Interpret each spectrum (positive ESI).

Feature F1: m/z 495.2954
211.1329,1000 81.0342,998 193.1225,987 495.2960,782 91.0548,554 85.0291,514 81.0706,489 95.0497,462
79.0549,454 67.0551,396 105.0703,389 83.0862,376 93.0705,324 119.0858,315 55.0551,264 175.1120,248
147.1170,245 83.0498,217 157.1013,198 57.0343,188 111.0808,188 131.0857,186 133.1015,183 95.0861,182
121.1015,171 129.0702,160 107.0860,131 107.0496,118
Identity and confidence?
Ion formula probably C27H43O8+. Estimated probability 0.83. Energy setting: 27.5.
Fragment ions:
- 495.2960 = C27H43O8+ precursor
- 211.1329 = C12H19O3+
- 193.1225 = C12H17O2+
- 175.1120 = C12H15O+
- 157.1013 = C12H13+
- 147.1170 = C11H15+
- 133.1015 = C10H13+
- 131.0857 = C10H11+
- 129.0702 = C10H9+
- 121.1015 = C9H13+
- 119.0858 = C9H11+
- 111.0808 = C7H11O+
- 107.0860 = C8H11+
- 107.0496 = C7H7O+
- 105.0703 = C8H9+
- 95.0861 = C7H11+
- 95.0497 = C6H7O+
- 93.0705 = C7H9+
- 91.0548 = C7H7+
- 85.0291 = C4H5O2+
- 83.0862 = C6H11+
- 83.0498 = C5H7O+
- 81.0706 = C6H9+
- 81.0342 = C5H5O+
- 79.0549 = C6H7+
- 67.0551 = C5H7+
- 57.0343 = C3H5O+
- 55.0551 = C4H7+

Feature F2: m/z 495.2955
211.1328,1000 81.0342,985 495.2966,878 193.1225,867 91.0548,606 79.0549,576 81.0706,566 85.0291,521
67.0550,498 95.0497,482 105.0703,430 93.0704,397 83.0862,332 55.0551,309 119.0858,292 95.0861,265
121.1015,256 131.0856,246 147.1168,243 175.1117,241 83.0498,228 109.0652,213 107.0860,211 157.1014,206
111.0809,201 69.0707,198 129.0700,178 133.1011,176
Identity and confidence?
Ion formula probably C27H43O8+. Estimated probability 0.83. Energy setting: 27.5.
Fragment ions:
- 495.2966 = C27H43O8+ precursor
- 211.1328 = C12H19O3+
- 193.1225 = C12H17O2+
- 175.1117 = C12H15O+
- 157.1014 = C12H13+
- 147.1168 = C11H15+
- 133.1011 = C10H13+
- 131.0856 = C10H11+
- 129.0700 = C10H9+
- 121.1015 = C9H13+
- 119.0858 = C9H11+
- 111.0809 = C7H11O+
- 109.0652 = C7H9O+
- 107.0860 = C8H11+
- 105.0703 = C8H9+
- 95.0861 = C7H11+
- 95.0497 = C6H7O+
- 93.0704 = C7H9+
- 91.0548 = C7H7+
- 85.0291 = C4H5O2+
- 83.0862 = C6H11+
- 83.0498 = C5H7O+
- 81.0706 = C6H9+
- 81.0342 = C5H5O+
- 79.0549 = C6H7+
- 69.0707 = C5H9+
- 67.0550 = C5H7+
- 55.0551 = C4H7+

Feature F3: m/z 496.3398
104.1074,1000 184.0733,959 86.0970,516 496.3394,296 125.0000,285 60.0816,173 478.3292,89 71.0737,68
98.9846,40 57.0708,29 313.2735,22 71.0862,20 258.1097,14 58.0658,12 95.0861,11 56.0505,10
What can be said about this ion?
lysophosphatidylcholine; LPC 16:0; C24H50NO7P; [M+H]+. Branching and the place of the chain on the backbone are not determined. Energy setting: 27.5.
Fragment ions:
- 496.3394 = C24H51NO7P+ precursor
- 478.3292 = C24H49NO6P+
- 184.0733 = C5H15NO4P+
- 125.0000 = C2H6O4P+
- 104.1074 = C5H14NO+
- 98.9846 = H4O4P+
- 86.0970 = C5H12N+
- 60.0816 = C3H10N+

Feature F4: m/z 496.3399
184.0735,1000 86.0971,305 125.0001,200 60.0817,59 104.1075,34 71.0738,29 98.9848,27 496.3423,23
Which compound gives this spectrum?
Lipid: LPC 16:0 (C24H50NO7P, [M+H]+). Branching and the place of the chain on the backbone are not determined. Energy setting: 27.5.
Fragment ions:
- 496.3423 = C24H51NO7P+ precursor
- 184.0735 = C5H15NO4P+
- 125.0001 = C2H6O4P+
- 86.0971 = C5H12N+
- 60.0817 = C3H10N+

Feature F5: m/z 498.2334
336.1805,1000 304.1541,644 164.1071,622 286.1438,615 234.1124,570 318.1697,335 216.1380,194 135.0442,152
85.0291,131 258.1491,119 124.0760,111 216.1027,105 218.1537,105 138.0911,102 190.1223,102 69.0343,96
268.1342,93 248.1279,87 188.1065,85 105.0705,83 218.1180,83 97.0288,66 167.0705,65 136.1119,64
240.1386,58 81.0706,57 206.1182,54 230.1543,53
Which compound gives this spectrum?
C24H36NO10+; most likely C24H35NO10 as [M+H]+. No structure assigned. Class: Prenol lipids. Estimated probability 0.98. Energy setting: 27.5.
Fragment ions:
- 336.1805 = C18H26NO5+
- 304.1541 = C17H22NO4+
- 286.1438 = C17H20NO3+
- 268.1342 = C17H18NO2+
- 258.1491 = C16H20NO2+
- 248.1279 = C14H18NO3+
- 240.1386 = C16H18NO+
- 234.1124 = C13H16NO3+
- 230.1543 = C15H20NO+
- 218.1537 = C14H20NO+
- 218.1180 = C13H16NO2+
- 216.1380 = C14H18NO+
- 216.1027 = C13H14NO2+
- 206.1182 = C12H16NO2+
- 190.1223 = C12H16NO+
- 188.1065 = C12H14NO+
- 167.0705 = C9H11O3+
- 164.1071 = C10H14NO+
- 138.0911 = C8H12NO+
- 136.1119 = C9H14N+
- 135.0442 = C8H7O2+
- 124.0760 = C7H10NO+
- 105.0705 = C8H9+
- 97.0288 = C5H5O2+
- 85.0291 = C4H5O2+
- 81.0706 = C6H9+
- 69.0343 = C4H5O+

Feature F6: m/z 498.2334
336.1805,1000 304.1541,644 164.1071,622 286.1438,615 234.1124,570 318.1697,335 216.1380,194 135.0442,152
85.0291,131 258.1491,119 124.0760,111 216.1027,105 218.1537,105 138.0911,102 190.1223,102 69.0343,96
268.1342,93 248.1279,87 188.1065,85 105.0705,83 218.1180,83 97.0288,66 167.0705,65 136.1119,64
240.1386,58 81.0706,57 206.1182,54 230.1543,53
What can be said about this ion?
C24H36NO10+; most likely C24H35NO10 as [M+H]+. No structure assigned. Class: Prenol lipids. Estimated probability 0.98. Energy setting: 27.5.
Fragment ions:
- 336.1805 = C18H26NO5+
- 304.1541 = C17H22NO4+
- 286.1438 = C17H20NO3+
- 268.1342 = C17H18NO2+
- 258.1491 = C16H20NO2+
- 248.1279 = C14H18NO3+
- 240.1386 = C16H18NO+
- 234.1124 = C13H16NO3+
- 230.1543 = C15H20NO+
- 218.1537 = C14H20NO+
- 218.1180 = C13H16NO2+
- 216.1380 = C14H18NO+
- 216.1027 = C13H14NO2+
- 206.1182 = C12H16NO2+
- 190.1223 = C12H16NO+
- 188.1065 = C12H14NO+
- 167.0705 = C9H11O3+
- 164.1071 = C10H14NO+
- 138.0911 = C8H12NO+
- 136.1119 = C9H14N+
- 135.0442 = C8H7O2+
- 124.0760 = C7H10NO+
- 105.0705 = C8H9+
- 97.0288 = C5H5O2+
- 85.0291 = C4H5O2+
- 81.0706 = C6H9+
- 69.0343 = C4H5O+

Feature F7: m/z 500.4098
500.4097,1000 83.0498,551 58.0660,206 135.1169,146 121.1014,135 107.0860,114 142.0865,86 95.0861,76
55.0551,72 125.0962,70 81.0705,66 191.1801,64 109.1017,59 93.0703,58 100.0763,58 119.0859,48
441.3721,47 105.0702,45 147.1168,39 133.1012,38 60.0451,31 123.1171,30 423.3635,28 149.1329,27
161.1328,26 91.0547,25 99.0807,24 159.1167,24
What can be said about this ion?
The ion is C32H54NO3+. Class: Prenol lipids. Estimated probability 0.99. Energy setting: 27.5.
Fragment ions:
- 500.4097 = C32H54NO3+ precursor
- 423.3635 = C30H47O+
- 191.1801 = C14H23+
- 161.1328 = C12H17+
- 159.1167 = C12H15+
- 149.1329 = C11H17+
- 147.1168 = C11H15+
- 142.0865 = C7H12NO2+
- 135.1169 = C10H15+
- 133.1012 = C10H13+
- 125.0962 = C8H13O+
- 123.1171 = C9H15+
- 121.1014 = C9H13+
- 119.0859 = C9H11+
- 109.1017 = C8H13+
- 107.0860 = C8H11+
- 105.0702 = C8H9+
- 100.0763 = C5H10NO+
- 99.0807 = C6H11O+
- 95.0861 = C7H11+
- 93.0703 = C7H9+
- 91.0547 = C7H7+
- 83.0498 = C5H7O+
- 81.0705 = C6H9+
- 60.0451 = C2H6NO+
- 58.0660 = C3H8N+
- 55.0551 = C4H7+

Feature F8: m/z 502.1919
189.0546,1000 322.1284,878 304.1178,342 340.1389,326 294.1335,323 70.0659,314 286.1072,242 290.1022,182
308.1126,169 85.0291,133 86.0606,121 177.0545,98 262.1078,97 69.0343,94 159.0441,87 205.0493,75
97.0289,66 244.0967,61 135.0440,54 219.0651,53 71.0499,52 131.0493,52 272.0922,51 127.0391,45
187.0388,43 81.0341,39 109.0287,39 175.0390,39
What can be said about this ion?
C22H32NO12+; most likely C22H31NO12 as [M+H]+. No structure assigned. Estimated probability 0.92. Energy setting: 27.5.
Fragment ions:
- 322.1284 = C16H20NO6+
- 304.1178 = C16H18NO5+
- 294.1335 = C15H20NO5+
- 290.1022 = C15H16NO5+
- 272.0922 = C15H14NO4+
- 262.1078 = C14H16NO4+
- 244.0967 = C14H14NO3+
- 219.0651 = C12H11O4+
- 205.0493 = C11H9O4+
- 189.0546 = C11H9O3+
- 187.0388 = C11H7O3+
- 177.0545 = C10H9O3+
- 159.0441 = C10H7O2+
- 135.0440 = C8H7O2+
- 131.0493 = C9H7O+
- 127.0391 = C6H7O3+
- 97.0289 = C5H5O2+
- 86.0606 = C4H8NO+
- 85.0291 = C4H5O2+
- 71.0499 = C4H7O+
- 70.0659 = C4H8N+
- 69.0343 = C4H5O+

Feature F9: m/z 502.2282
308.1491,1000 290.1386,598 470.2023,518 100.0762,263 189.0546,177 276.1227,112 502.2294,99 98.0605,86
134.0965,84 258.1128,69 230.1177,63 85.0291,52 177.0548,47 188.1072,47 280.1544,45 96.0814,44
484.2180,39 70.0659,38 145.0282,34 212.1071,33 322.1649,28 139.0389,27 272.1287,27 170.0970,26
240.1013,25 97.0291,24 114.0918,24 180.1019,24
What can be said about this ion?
The ion is C23H36NO11+. Estimated probability 0.99. Energy setting: 27.5.
Fragment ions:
- 502.2294 = C23H36NO11+ precursor
- 470.2023 = C22H32NO10+
- 308.1491 = C16H22NO5+
- 290.1386 = C16H20NO4+
- 280.1544 = C15H22NO4+
- 258.1128 = C15H16NO3+
- 230.1177 = C14H16NO2+
- 189.0546 = C11H9O3+
- 188.1072 = C12H14NO+
- 177.0548 = C10H9O3+
- 134.0965 = C9H12N+
- 100.0762 = C5H10NO+
- 98.0605 = C5H8NO+
- 96.0814 = C6H10N+
- 85.0291 = C4H5O2+

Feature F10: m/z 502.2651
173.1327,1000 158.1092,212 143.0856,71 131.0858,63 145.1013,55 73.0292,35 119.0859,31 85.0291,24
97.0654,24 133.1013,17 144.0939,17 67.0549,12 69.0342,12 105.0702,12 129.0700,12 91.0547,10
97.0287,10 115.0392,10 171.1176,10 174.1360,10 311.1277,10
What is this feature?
Best formula C24H36O10 as [M+NH4]+; not identified further. Energy setting: 27.5.
Fragment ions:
- 173.1327 = C13H17+
- 158.1092 = C12H14+•
- 145.1013 = C11H13+
- 143.0856 = C11H11+
- 131.0858 = C10H11+

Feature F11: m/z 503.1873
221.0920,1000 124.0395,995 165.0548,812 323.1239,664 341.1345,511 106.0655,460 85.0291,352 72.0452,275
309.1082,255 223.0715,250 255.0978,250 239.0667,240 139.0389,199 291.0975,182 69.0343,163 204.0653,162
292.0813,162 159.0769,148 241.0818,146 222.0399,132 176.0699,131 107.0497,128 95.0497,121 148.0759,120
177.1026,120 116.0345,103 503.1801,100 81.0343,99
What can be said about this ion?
C21H31N2O12+; most likely C21H30N2O12 as [M+H]+. No structure assigned. Estimated probability 0.92. Energy setting: 27.5.
Fragment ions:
- 341.1345 = C15H21N2O7+
- 323.1239 = C15H19N2O6+
- 309.1082 = C14H17N2O6+
- 292.0813 = C14H14NO6+
- 291.0975 = C14H15N2O5+
- 255.0978 = C11H15N2O5+
- 241.0818 = C10H13N2O5+
- 239.0667 = C10H11N2O5+
- 223.0715 = C10H11N2O4+
- 222.0399 = C10H8NO5+
- 221.0920 = C11H13N2O3+
- 204.0653 = C11H10NO3+
- 177.1026 = C10H13N2O+
- 165.0548 = C9H9O3+
- 159.0769 = C6H11N2O3+
- 148.0759 = C9H10NO+
- 139.0389 = C7H7O3+
- 124.0395 = C6H6NO2+
- 116.0345 = C4H6NO3+
- 107.0497 = C7H7O+
- 106.0655 = C7H8N+
- 95.0497 = C6H7O+
- 85.0291 = C4H5O2+
- 81.0343 = C5H5O+
- 72.0452 = C3H6NO+
- 69.0343 = C4H5O+

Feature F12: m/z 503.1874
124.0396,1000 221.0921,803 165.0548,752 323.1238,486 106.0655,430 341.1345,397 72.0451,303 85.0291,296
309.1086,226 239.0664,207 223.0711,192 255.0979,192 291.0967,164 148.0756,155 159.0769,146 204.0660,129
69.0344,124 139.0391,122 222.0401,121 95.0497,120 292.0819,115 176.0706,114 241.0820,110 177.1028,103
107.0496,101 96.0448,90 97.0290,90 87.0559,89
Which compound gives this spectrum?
C21H31N2O12+; most likely C21H30N2O12 as [M+H]+. No structure assigned. Estimated probability 0.91. Energy setting: 27.5.
Fragment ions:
- 341.1345 = C15H21N2O7+
- 323.1238 = C15H19N2O6+
- 309.1086 = C14H17N2O6+
- 292.0819 = C14H14NO6+
- 255.0979 = C11H15N2O5+
- 241.0820 = C10H13N2O5+
- 239.0664 = C10H11N2O5+
- 223.0711 = C10H11N2O4+
- 222.0401 = C10H8NO5+
- 221.0921 = C11H13N2O3+
- 204.0660 = C11H10NO3+
- 177.1028 = C10H13N2O+
- 176.0706 = C10H10NO2+
- 165.0548 = C9H9O3+
- 159.0769 = C6H11N2O3+
- 148.0756 = C9H10NO+
- 139.0391 = C7H7O3+
- 124.0396 = C6H6NO2+
- 107.0496 = C7H7O+
- 106.0655 = C7H8N+
- 97.0290 = C5H5O2+
- 96.0448 = C5H6NO+
- 95.0497 = C6H7O+
- 87.0559 = C3H7N2O+
- 85.0291 = C4H5O2+
- 72.0451 = C3H6NO+
- 69.0344 = C4H5O+

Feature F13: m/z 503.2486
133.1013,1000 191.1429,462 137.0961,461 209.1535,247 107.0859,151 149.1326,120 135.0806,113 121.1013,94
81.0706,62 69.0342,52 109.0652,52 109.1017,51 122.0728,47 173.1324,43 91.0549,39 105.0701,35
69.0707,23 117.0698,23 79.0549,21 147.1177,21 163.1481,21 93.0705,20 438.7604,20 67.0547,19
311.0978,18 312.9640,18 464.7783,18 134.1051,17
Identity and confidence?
The ion is C24H39O11+. Class: Fatty Acyls. Estimated probability 1.00. Energy setting: 27.5.
Fragment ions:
- 209.1535 = C13H21O2+
- 191.1429 = C13H19O+
- 173.1324 = C13H17+
- 149.1326 = C11H17+
- 137.0961 = C9H13O+
- 135.0806 = C9H11O+
- 133.1013 = C10H13+
- 121.1013 = C9H13+
- 109.1017 = C8H13+
- 109.0652 = C7H9O+
- 107.0859 = C8H11+
- 81.0706 = C6H9+
- 69.0342 = C4H5O+

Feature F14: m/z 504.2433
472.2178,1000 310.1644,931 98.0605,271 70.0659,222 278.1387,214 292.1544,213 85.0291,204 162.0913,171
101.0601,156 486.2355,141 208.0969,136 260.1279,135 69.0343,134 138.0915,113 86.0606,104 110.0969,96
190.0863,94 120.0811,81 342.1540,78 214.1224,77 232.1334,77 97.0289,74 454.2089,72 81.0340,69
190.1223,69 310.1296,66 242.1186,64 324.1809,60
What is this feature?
C23H38NO11+; most likely C23H37NO11 as [M+H]+. No structure assigned. Estimated probability 0.98. Energy setting: 27.5.
Fragment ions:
- 486.2355 = C23H36NO10+
- 472.2178 = C22H34NO10+
- 454.2089 = C22H32NO9+
- 324.1809 = C17H26NO5+
- 310.1296 = C15H20NO6+
- 292.1544 = C16H22NO4+
- 278.1387 = C15H20NO4+
- 260.1279 = C15H18NO3+
- 242.1186 = C15H16NO2+
- 232.1334 = C14H18NO2+
- 214.1224 = C14H16NO+
- 208.0969 = C11H14NO3+
- 190.1223 = C12H16NO+
- 190.0863 = C11H12NO2+
- 162.0913 = C10H12NO+
- 138.0915 = C8H12NO+
- 120.0811 = C8H10N+
- 110.0969 = C7H12N+
- 101.0601 = C5H9O2+
- 98.0605 = C5H8NO+
- 97.0289 = C5H5O2+
- 86.0606 = C4H8NO+
- 85.0291 = C4H5O2+
- 81.0340 = C5H5O+
- 70.0659 = C4H8N+
- 69.0343 = C4H5O+

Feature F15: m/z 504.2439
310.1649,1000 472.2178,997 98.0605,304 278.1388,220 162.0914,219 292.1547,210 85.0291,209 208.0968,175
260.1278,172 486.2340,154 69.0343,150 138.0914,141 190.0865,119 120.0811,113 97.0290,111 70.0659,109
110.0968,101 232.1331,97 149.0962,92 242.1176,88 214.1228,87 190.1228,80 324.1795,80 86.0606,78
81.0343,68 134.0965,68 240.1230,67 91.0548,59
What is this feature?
The ion is C23H38NO11+. Estimated probability 0.99. Energy setting: 27.5.
Fragment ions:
- 486.2340 = C23H36NO10+
- 472.2178 = C22H34NO10+
- 310.1649 = C16H24NO5+
- 292.1547 = C16H22NO4+
- 278.1388 = C15H20NO4+
- 260.1278 = C15H18NO3+
- 242.1176 = C15H16NO2+
- 240.1230 = C12H18NO4+
- 232.1331 = C14H18NO2+
- 214.1228 = C14H16NO+
- 208.0968 = C11H14NO3+
- 190.1228 = C12H16NO+
- 190.0865 = C11H12NO2+
- 162.0914 = C10H12NO+
- 149.0962 = C10H13O+
- 138.0914 = C8H12NO+
- 134.0965 = C9H12N+
- 120.0811 = C8H10N+
- 110.0968 = C7H12N+
- 98.0605 = C5H8NO+
- 97.0290 = C5H5O2+
- 91.0548 = C7H7+
- 86.0606 = C4H8NO+
- 85.0291 = C4H5O2+
- 81.0343 = C5H5O+
- 70.0659 = C4H8N+
- 69.0343 = C4H5O+

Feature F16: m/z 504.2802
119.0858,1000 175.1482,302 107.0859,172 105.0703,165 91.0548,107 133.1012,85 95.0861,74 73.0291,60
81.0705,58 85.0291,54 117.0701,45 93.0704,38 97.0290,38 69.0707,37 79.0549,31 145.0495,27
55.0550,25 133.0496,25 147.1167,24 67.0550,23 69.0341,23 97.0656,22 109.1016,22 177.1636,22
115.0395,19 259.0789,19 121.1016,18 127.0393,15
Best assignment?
C24H42NO10+; most likely C24H38O10 as [M+NH4]+. No structure assigned. Estimated probability 0.97. Energy setting: 27.5.
Fragment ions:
- 175.1482 = C13H19+
- 133.1012 = C10H13+
- 119.0858 = C9H11+
- 117.0701 = C9H9+
- 107.0859 = C8H11+
- 105.0703 = C8H9+
- 95.0861 = C7H11+
- 91.0548 = C7H7+
- 85.0291 = C4H5O2+
- 81.0705 = C6H9+
- 73.0291 = C3H5O2+

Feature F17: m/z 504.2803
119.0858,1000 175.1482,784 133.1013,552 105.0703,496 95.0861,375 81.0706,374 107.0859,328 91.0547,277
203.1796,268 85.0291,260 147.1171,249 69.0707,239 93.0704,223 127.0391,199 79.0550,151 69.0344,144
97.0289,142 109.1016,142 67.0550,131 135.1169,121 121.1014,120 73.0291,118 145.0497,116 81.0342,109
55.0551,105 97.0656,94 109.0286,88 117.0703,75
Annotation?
C24H42NO10+; most likely C24H38O10 as [M+NH4]+. No structure assigned. Estimated probability 0.95. Energy setting: 27.5.
Fragment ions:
- 203.1796 = C15H23+
- 175.1482 = C13H19+
- 147.1171 = C11H15+
- 145.0497 = C6H9O4+
- 135.1169 = C10H15+
- 133.1013 = C10H13+
- 127.0391 = C6H7O3+
- 121.1014 = C9H13+
- 119.0858 = C9H11+
- 117.0703 = C9H9+
- 109.1016 = C8H13+
- 109.0286 = C6H5O2+
- 107.0859 = C8H11+
- 105.0703 = C8H9+
- 97.0656 = C6H9O+
- 97.0289 = C5H5O2+
- 95.0861 = C7H11+
- 93.0704 = C7H9+
- 91.0547 = C7H7+
- 85.0291 = C4H5O2+
- 81.0706 = C6H9+
- 81.0342 = C5H5O+
- 79.0550 = C6H7+
- 73.0291 = C3H5O2+
- 69.0707 = C5H9+
- 69.0344 = C4H5O+
- 67.0550 = C5H7+
- 55.0551 = C4H7+

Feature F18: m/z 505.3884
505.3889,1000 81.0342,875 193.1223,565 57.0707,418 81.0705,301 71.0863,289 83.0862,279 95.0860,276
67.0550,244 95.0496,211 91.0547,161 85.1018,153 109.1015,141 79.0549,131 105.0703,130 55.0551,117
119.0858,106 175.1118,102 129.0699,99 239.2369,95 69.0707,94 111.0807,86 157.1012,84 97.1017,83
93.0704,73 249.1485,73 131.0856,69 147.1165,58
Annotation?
The ion is C31H53O5+. Estimated probability 0.97. Energy setting: 27.5.
Fragment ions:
- 505.3889 = C31H53O5+ precursor
- 249.1485 = C15H21O3+
- 239.2369 = C16H31O+
- 193.1223 = C12H17O2+
- 175.1118 = C12H15O+
- 157.1012 = C12H13+
- 147.1165 = C11H15+
- 131.0856 = C10H11+
- 129.0699 = C10H9+
- 119.0858 = C9H11+
- 111.0807 = C7H11O+
- 109.1015 = C8H13+
- 105.0703 = C8H9+
- 97.1017 = C7H13+
- 95.0860 = C7H11+
- 95.0496 = C6H7O+
- 93.0704 = C7H9+
- 91.0547 = C7H7+
- 85.1018 = C6H13+
- 83.0862 = C6H11+
- 81.0705 = C6H9+
- 81.0342 = C5H5O+
- 79.0549 = C6H7+
- 71.0863 = C5H11+
- 69.0707 = C5H9+
- 67.0550 = C5H7+
- 57.0707 = C4H9+
- 55.0551 = C4H7+

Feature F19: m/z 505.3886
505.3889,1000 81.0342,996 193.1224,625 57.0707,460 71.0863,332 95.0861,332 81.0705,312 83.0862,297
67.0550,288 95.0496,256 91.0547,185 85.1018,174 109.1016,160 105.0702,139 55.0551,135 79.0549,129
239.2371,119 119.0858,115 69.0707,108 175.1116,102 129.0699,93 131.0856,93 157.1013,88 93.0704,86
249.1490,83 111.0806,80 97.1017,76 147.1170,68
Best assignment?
The ion is C31H53O5+. Estimated probability 0.97. Energy setting: 27.5.
Fragment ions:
- 505.3889 = C31H53O5+ precursor
- 249.1490 = C15H21O3+
- 239.2371 = C16H31O+
- 193.1224 = C12H17O2+
- 175.1116 = C12H15O+
- 157.1013 = C12H13+
- 147.1170 = C11H15+
- 131.0856 = C10H11+
- 129.0699 = C10H9+
- 119.0858 = C9H11+
- 111.0806 = C7H11O+
- 109.1016 = C8H13+
- 105.0702 = C8H9+
- 97.1017 = C7H13+
- 95.0861 = C7H11+
- 95.0496 = C6H7O+
- 93.0704 = C7H9+
- 91.0547 = C7H7+
- 85.1018 = C6H13+
- 83.0862 = C6H11+
- 81.0705 = C6H9+
- 81.0342 = C5H5O+
- 79.0549 = C6H7+
- 71.0863 = C5H11+
- 69.0707 = C5H9+
- 67.0550 = C5H7+
- 57.0707 = C4H9+
- 55.0551 = C4H7+

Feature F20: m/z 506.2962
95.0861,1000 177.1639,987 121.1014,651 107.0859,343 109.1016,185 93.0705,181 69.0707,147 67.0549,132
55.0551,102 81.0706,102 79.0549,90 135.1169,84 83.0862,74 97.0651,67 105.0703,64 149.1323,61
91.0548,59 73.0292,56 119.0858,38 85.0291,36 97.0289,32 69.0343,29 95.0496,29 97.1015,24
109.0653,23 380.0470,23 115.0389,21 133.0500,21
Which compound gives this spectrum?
The ion is C24H44NO10+. Estimated probability 0.98. Energy setting: 27.5.
Fragment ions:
- 177.1639 = C13H21+
- 149.1323 = C11H17+
- 135.1169 = C10H15+
- 121.1014 = C9H13+
- 109.1016 = C8H13+
- 107.0859 = C8H11+
- 105.0703 = C8H9+
- 97.0651 = C6H9O+
- 95.0861 = C7H11+
- 93.0705 = C7H9+
- 91.0548 = C7H7+
- 83.0862 = C6H11+
- 81.0706 = C6H9+
- 79.0549 = C6H7+
- 73.0292 = C3H5O2+
- 69.0707 = C5H9+
- 67.0549 = C5H7+
- 55.0551 = C4H7+

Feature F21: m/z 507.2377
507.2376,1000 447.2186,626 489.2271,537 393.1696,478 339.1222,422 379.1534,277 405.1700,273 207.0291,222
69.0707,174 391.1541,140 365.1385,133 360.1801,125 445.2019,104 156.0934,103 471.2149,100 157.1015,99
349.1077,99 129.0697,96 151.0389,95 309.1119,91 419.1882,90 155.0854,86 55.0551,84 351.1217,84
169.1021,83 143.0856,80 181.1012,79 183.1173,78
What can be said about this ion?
The ion is C30H35O7+. Estimated probability 0.98. Energy setting: 27.5.
Fragment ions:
- 507.2376 = C30H35O7+ precursor
- 489.2271 = C30H33O6+
- 447.2186 = C28H31O5+
- 445.2019 = C28H29O5+
- 405.1700 = C25H25O5+
- 393.1696 = C24H25O5+
- 391.1541 = C24H23O5+
- 365.1385 = C22H21O5+
- 349.1077 = C21H17O5+
- 207.0291 = C10H7O5+
- 183.1173 = C14H15+
- 181.1012 = C14H13+
- 169.1021 = C13H13+
- 157.1015 = C12H13+
- 156.0934 = C12H12+•
- 155.0854 = C12H11+
- 151.0389 = C8H7O3+
- 143.0856 = C11H11+
- 129.0697 = C10H9+
- 69.0707 = C5H9+
- 55.0551 = C4H7+

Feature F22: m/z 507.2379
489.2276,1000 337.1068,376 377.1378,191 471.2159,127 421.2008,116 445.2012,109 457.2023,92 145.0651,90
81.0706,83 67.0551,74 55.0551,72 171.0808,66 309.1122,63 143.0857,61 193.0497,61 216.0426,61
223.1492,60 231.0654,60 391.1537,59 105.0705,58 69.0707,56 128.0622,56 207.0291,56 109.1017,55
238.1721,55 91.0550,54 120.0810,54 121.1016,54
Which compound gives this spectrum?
C30H35O7+; most likely C30H34O7 as [M+H]+. No structure assigned. Estimated probability 0.91. Energy setting: 27.5.
Fragment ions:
- 489.2276 = C30H33O6+
- 457.2023 = C29H29O5+
- 445.2012 = C28H29O5+
- 421.2008 = C26H29O5+
- 309.1122 = C19H17O4+
- 231.0654 = C13H11O4+
- 223.1492 = C17H19+
- 207.0291 = C10H7O5+
- 193.0497 = C10H9O4+
- 171.0808 = C12H11O+
- 145.0651 = C10H9O+
- 143.0857 = C11H11+
- 121.1016 = C9H13+
- 109.1017 = C8H13+
- 105.0705 = C8H9+
- 91.0550 = C7H7+
- 81.0706 = C6H9+
- 69.0707 = C5H9+
- 67.0551 = C5H7+
- 55.0551 = C4H7+

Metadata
Source given for the study: Hydrangea macrophylla
MS platform: Q Exactive
Title: Reference metabolome of Hydrangea macrophylla, several tissues, redundant spectra removed
